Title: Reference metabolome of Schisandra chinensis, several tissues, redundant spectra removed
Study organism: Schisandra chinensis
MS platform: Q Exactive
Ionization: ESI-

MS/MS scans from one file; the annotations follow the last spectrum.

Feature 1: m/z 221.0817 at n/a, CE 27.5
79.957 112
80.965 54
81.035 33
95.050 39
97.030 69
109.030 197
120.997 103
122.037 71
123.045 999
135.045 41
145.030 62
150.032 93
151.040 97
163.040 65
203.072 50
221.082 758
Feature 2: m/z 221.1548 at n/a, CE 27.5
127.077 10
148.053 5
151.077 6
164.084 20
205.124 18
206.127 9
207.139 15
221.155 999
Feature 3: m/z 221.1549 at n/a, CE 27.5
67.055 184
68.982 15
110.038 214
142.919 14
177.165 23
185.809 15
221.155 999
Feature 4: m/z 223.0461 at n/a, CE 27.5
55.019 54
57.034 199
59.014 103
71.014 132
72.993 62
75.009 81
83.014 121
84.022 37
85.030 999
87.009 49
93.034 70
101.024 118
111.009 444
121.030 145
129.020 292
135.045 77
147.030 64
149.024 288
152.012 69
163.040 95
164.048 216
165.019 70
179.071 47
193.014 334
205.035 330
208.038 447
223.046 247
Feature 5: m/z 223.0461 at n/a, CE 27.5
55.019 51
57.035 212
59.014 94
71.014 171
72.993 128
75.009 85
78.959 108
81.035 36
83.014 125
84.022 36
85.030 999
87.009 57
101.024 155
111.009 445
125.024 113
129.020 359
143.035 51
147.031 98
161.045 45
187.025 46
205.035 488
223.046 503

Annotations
1 (221.0817): The ion is C12H13O4-. Likely class: Phenols.
Peaks: 97.030 = C5H5O2- | 109.030 = C6H5O2- | 123.045 = C7H7O2- | 135.045 = C8H7O2- | 145.030 = C9H5O2- | 151.040 = C8H7O3- | 163.040 = C9H7O3- | 203.072 = C12H11O3- | 221.082 = C12H13O4- precursor
2 (221.1548): The ion is C14H21O2-. Likely class: Benzene and substituted derivatives. Confidence 0.90.
Peaks: 127.077 = C7H11O2- | 151.077 = C9H11O2- | 164.084 = C10H12O2-• | 205.124 = C13H17O2- | 207.139 = C13H19O2- | 221.155 = C14H21O2- precursor
3 (221.1549): The ion is C14H21O2-. Confidence 0.97.
Peaks: 67.055 = C5H7- | 110.038 = C6H6O2-• | 177.165 = C13H21- | 221.155 = C14H21O2- precursor
4 (223.0461): C7H11O8-; most likely C7H12O8 as [M-H]-. No structure assigned. Likely class: Organooxygen compounds. Confidence 0.94.
Peaks: 55.019 = C3H3O- | 57.034 = C3H5O- | 59.014 = C2H3O2- | 71.014 = C3H3O2- | 72.993 = C2HO3- | 75.009 = C2H3O3- | 83.014 = C4H3O2- | 85.030 = C4H5O2- | 87.009 = C3H3O3- | 93.034 = C6H5O- | 101.024 = C4H5O3- | 111.009 = C5H3O3- | 129.020 = C5H5O4- | 147.030 = C5H7O5- | 205.035 = C7H9O7- | 223.046 = C7H11O8- precursor
Candidates for C7H12O8 [M-H]-, with the chance of each: 0.40 2,3,5-trihydroxy-4-methoxyhexanedioic acid, COC(C(O)C(=O)O)C(O)C(O)C(=O)O | 0.05 2,3,5,6-tetrahydroxyheptanedioic acid, O=C(O)C(O)C(O)CC(O)C(O)C(=O)O | 0.04 2,3,4,5-tetrahydroxy-3-methylhexanedioic acid, CC(O)(C(O)C(=O)O)C(O)C(O)C(=O)O | 0.03 2,3,4,5-tetrahydroxy-2-methylhexanedioic acid, CC(O)(C(=O)O)C(O)C(O)C(O)C(=O)O | 0.48 other
5 (223.0461): C7H11O8-; most likely C7H12O8 as [M-H]-. No structure assigned. Likely class: Organooxygen compounds.
Peaks: 55.019 = C3H3O- | 57.035 = C3H5O- | 59.014 = C2H3O2- | 71.014 = C3H3O2- | 72.993 = C2HO3- | 75.009 = C2H3O3- | 83.014 = C4H3O2- | 85.030 = C4H5O2- | 87.009 = C3H3O3- | 101.024 = C4H5O3- | 111.009 = C5H3O3- | 125.024 = C6H5O3- | 129.020 = C5H5O4- | 143.035 = C6H7O4- | 147.031 = C5H7O5- | 161.045 = C6H9O5- | 187.025 = C7H7O6- | 205.035 = C7H9O7- | 223.046 = C7H11O8- precursor
Candidates for C7H12O8 [M-H]-, with the chance of each: 0.40 2,3,5-trihydroxy-4-methoxyhexanedioic acid, COC(C(O)C(=O)O)C(O)C(O)C(=O)O | 0.05 2,3,5,6-tetrahydroxyheptanedioic acid, O=C(O)C(O)C(O)CC(O)C(O)C(=O)O | 0.04 2,3,4,5-tetrahydroxy-3-methylhexanedioic acid, CC(O)(C(O)C(=O)O)C(O)C(O)C(=O)O | 0.03 2,3,4,5-tetrahydroxy-2-methylhexanedioic acid, CC(O)(C(=O)O)C(O)C(O)C(O)C(=O)O | 0.48 other
